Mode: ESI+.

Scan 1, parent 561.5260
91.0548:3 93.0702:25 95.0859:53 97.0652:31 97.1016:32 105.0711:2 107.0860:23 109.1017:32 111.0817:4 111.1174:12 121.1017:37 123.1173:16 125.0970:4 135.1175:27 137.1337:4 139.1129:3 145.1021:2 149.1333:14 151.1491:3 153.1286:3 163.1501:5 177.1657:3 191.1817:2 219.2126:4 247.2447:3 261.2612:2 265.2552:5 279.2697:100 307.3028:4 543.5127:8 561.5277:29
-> Tentative composition C37H69O3+. RT = 21.9 min.
Peak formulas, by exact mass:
- m/z 93.0702 C7H9+
- m/z 95.0859 C7H11+
- m/z 97.0652 C6H9O+
- m/z 97.1016 C7H13+
- m/z 107.0860 C8H11+
- m/z 109.1017 C8H13+
- m/z 111.1174 C8H15+
- m/z 121.1017 C9H13+
- m/z 123.1173 C9H15+
- m/z 125.0970 C8H13O+
- m/z 135.1175 C10H15+
- m/z 137.1337 C10H17+
- m/z 149.1333 C11H17+
- m/z 279.2697 C19H35O+
- m/z 561.5277 C37H69O3+ precursor

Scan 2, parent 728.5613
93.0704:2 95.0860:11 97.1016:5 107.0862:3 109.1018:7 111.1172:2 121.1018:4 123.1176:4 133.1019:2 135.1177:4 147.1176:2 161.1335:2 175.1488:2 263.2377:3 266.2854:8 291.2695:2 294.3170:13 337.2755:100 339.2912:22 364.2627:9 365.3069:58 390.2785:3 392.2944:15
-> Ion C41H79NO7P+, likely [M+H]+ of C41H78NO7P; structure open. Class: Glycerophospholipids. RT = 22.2 min.
Peak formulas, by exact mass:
- m/z 95.0860 C7H11+
- m/z 97.1016 C7H13+
- m/z 109.1018 C8H13+
- m/z 121.1018 C9H13+
- m/z 266.2854 C18H36N+
- m/z 294.3170 C20H40N+
- m/z 337.2755 C21H37O3+
- m/z 339.2912 C21H39O3+
- m/z 364.2627 C18H39NO4P+
- m/z 365.3069 C23H41O3+
- m/z 392.2944 C20H43NO4P+

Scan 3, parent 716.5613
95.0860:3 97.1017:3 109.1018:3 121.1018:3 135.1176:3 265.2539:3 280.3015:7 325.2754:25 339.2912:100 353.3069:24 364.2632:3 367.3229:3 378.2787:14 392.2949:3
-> Ion C40H79NO7P+, likely [M+H]+ of C40H78NO7P; structure open. Class: Glycerophospholipids. RT = 22.6 min.
Peak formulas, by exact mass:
- m/z 280.3015 C19H38N+
- m/z 325.2754 C20H37O3+
- m/z 339.2912 C21H39O3+
- m/z 353.3069 C22H41O3+
- m/z 378.2787 C19H41NO4P+

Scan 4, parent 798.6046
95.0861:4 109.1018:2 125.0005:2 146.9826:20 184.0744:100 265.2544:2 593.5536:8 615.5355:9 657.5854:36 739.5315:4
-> The ion is C45H85NO8P+. Class: Glycerophospholipids. RT = 22.8 min.
Peak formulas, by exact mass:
- m/z 184.0744 C5H15NO4P+
- m/z 593.5536 C38H73O4+
- m/z 615.5355 C40H71O4+
- m/z 657.5854 C43H77O4+
- m/z 739.5315 C42H76O8P+ (loss of C3H9N)

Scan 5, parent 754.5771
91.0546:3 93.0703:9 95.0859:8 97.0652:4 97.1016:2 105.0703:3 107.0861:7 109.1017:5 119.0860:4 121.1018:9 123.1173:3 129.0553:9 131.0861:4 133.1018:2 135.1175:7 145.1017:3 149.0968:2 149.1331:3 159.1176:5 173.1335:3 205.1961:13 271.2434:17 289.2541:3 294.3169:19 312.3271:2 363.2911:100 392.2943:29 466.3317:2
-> The ion is C43H81NO7P+. Class: Glycerophospholipids. RT = 22.9 min.
Peak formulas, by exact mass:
- m/z 93.0703 C7H9+
- m/z 95.0859 C7H11+
- m/z 107.0861 C8H11+
- m/z 109.1017 C8H13+
- m/z 121.1018 C9H13+
- m/z 129.0553 C6H9O3+
- m/z 131.0861 C10H11+
- m/z 135.1175 C10H15+
- m/z 159.1176 C12H15+
- m/z 205.1961 C15H25+
- m/z 271.2434 C20H31+
- m/z 294.3169 C20H40N+
- m/z 363.2911 C23H39O3+
- m/z 392.2943 C20H43NO4P+

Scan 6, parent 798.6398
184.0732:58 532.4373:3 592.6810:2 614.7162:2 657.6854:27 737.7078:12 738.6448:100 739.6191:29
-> Level 3: PC O-38:3 | C46H88NO7P | [M+H]+. RT = 22.9 min.
Peak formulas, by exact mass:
- m/z 184.0732 C9H12O4+•

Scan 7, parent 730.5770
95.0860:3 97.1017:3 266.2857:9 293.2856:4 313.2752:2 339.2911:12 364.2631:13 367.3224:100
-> The ion is C41H81NO7P+. Class: Glycerophospholipids. RT = 23.0 min.
Peak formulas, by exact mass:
- m/z 266.2857 C18H36N+
- m/z 339.2911 C21H39O3+
- m/z 364.2631 C18H39NO4P+
- m/z 367.3224 C23H43O3+

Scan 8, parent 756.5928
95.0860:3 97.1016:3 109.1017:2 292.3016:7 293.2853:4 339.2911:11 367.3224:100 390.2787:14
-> The ion is C43H83NO7P+. Class: Glycerophospholipids. RT = 23.1 min.
Peak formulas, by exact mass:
- m/z 292.3016 C20H38N+
- m/z 339.2911 C21H39O3+
- m/z 367.3224 C23H43O3+
- m/z 390.2787 C20H41NO4P+

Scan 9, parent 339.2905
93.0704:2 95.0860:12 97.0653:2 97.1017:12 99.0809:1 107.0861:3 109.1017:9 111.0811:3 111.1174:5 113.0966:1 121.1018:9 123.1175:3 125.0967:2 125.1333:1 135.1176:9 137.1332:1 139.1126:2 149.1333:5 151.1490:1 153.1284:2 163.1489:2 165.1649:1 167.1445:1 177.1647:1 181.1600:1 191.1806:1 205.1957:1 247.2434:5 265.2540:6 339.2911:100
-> The ion is C21H39O3+. Possibly formed in the source. RT = 23.5 min.
Peak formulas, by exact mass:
- m/z 93.0704 C7H9+
- m/z 95.0860 C7H11+
- m/z 97.0653 C6H9O+
- m/z 97.1017 C7H13+
- m/z 99.0809 C6H11O+
- m/z 107.0861 C8H11+
- m/z 109.1017 C8H13+
- m/z 111.0811 C7H11O+
- m/z 111.1174 C8H15+
- m/z 113.0966 C7H13O+
- m/z 121.1018 C9H13+
- m/z 123.1175 C9H15+
- m/z 125.0967 C8H13O+
- m/z 125.1333 C9H17+
- m/z 135.1176 C10H15+
- m/z 137.1332 C10H17+
- m/z 139.1126 C9H15O+
- m/z 149.1333 C11H17+
- m/z 151.1490 C11H19+
- m/z 153.1284 C10H17O+
- m/z 163.1489 C12H19+
- m/z 165.1649 C12H21+
- m/z 167.1445 C11H19O+
- m/z 177.1647 C13H21+
- m/z 181.1600 C12H21O+
- m/z 191.1806 C14H23+
- m/z 205.1957 C15H25+
- m/z 247.2434 C18H31+ (loss of C3H8O3)
- m/z 265.2540 C18H33O+ (loss of C3H6O2)
- m/z 339.2911 C21H39O3+ precursor

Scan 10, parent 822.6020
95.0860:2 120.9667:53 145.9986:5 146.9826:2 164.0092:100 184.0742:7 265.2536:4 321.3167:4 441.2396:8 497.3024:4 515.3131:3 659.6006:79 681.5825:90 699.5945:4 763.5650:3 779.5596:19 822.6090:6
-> The ion is C45H86NNaO8P+. Class: Glycerophospholipids. RT = 23.6 min.
Peak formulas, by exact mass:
- m/z 145.9986 C2H6NNaO3P+
- m/z 164.0092 C2H8NNaO4P+
- m/z 441.2396 C21H39NaO6P+
- m/z 659.6006 C43H79O4+
- m/z 699.5945 C43H80NaO5+
- m/z 779.5596 C43H81NaO8P+ (loss of C2H5N)
- m/z 822.6090 C45H86NNaO8P+ precursor

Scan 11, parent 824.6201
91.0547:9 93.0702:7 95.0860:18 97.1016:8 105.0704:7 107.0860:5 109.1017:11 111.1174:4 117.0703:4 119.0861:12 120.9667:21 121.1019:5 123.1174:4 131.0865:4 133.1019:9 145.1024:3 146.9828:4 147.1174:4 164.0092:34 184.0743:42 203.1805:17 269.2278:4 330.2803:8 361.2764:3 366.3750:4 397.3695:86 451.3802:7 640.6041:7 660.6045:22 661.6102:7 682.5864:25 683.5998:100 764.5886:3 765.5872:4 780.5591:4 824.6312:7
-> The ion is C47H87NO8P+. Class: Glycerophospholipids. RT = 23.7 min.
Peak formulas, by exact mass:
- m/z 91.0547 C7H7+
- m/z 93.0702 C7H9+
- m/z 95.0860 C7H11+
- m/z 97.1016 C7H13+
- m/z 105.0704 C8H9+
- m/z 107.0860 C8H11+
- m/z 109.1017 C8H13+
- m/z 111.1174 C8H15+
- m/z 119.0861 C9H11+
- m/z 121.1019 C9H13+
- m/z 123.1174 C9H15+
- m/z 133.1019 C10H13+
- m/z 184.0743 C5H15NO4P+
- m/z 203.1805 C15H23+
- m/z 269.2278 C20H29+
- m/z 330.2803 C22H36NO+
- m/z 366.3750 C24H48NO+
- m/z 397.3695 C25H49O3+
- m/z 451.3802 C28H51O4+
- m/z 640.6041 C43H78NO2+
- m/z 683.5998 C45H79O4+
- m/z 780.5591 C44H79NO8P+ (loss of C3H8)

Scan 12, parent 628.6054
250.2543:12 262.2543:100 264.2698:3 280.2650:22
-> The ion is C42H78NO2+. RT = 23.8 min.
Peak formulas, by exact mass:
- m/z 250.2543 C17H32N+
- m/z 262.2543 C18H32N+
- m/z 280.2650 C18H34NO+

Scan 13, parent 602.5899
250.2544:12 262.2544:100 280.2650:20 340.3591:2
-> The ion is C40H76NO2+. Class: Fatty Acyls. RT = 23.9 min.
Peak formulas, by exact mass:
- m/z 250.2544 C17H32N+
- m/z 262.2544 C18H32N+
- m/z 280.2650 C18H34NO+

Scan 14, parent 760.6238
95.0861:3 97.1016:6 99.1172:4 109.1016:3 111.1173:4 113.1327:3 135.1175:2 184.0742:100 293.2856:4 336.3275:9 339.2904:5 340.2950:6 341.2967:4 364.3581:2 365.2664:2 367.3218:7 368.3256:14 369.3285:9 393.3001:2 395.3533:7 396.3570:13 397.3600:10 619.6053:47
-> The ion is C43H87NO7P+. Class: Glycerophospholipids. RT = 24.2 min.
Peak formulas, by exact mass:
- m/z 97.1016 C7H13+
- m/z 111.1173 C8H15+
- m/z 184.0742 C5H15NO4P+
- m/z 336.3275 C22H42NO+
- m/z 339.2904 C21H39O3+
- m/z 367.3218 C23H43O3+
- m/z 395.3533 C25H47O3+
- m/z 619.6053 C41H79O3+

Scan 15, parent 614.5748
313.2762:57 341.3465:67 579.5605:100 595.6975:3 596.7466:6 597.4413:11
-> The ion is C37H76NO5+. Class: Glycerolipids. RT = 24.4 min.
Peak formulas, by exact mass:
- m/z 313.2762 C19H37O3+

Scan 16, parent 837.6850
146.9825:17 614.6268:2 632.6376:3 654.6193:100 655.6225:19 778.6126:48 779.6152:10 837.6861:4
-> Ion C47H95N2NaO6P+, likely [M+Na]+ of C47H95N2O6P; structure open. Class: Sphingolipids. RT = 24.4 min.
Peak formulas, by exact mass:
- m/z 146.9825 C2H5NaO4P+
- m/z 778.6126 C44H86NNaO6P+ (loss of C3H9N)
- m/z 837.6861 C47H95N2NaO6P+ precursor

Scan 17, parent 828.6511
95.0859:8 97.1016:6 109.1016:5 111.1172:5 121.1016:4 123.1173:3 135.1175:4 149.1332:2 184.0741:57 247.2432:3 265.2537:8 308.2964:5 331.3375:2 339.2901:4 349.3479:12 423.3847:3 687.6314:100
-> The ion is C47H91NO8P+. Class: Glycerophospholipids. RT = 24.5 min.
Peak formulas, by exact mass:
- m/z 95.0859 C7H11+
- m/z 97.1016 C7H13+
- m/z 109.1016 C8H13+
- m/z 111.1172 C8H15+
- m/z 184.0741 C5H15NO4P+
- m/z 265.2537 C18H33O+
- m/z 308.2964 C20H38NO+
- m/z 349.3479 C24H45O+
- m/z 687.6314 C45H83O4+

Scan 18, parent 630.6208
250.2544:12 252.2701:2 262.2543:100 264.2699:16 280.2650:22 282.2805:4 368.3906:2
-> The ion is C42H80NO2+. Class: Fatty Acyls. RT = 24.7 min.
Peak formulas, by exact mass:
- m/z 250.2544 C17H32N+
- m/z 262.2543 C18H32N+
- m/z 264.2699 C18H34N+
- m/z 280.2650 C18H34NO+

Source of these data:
Source: Homo sapiens
Instrument: LTQ Orbitrap Velos
Strain: HEK293T
Treatment: viral protein M plasmid
Material: cells
Time: 48 h
Study: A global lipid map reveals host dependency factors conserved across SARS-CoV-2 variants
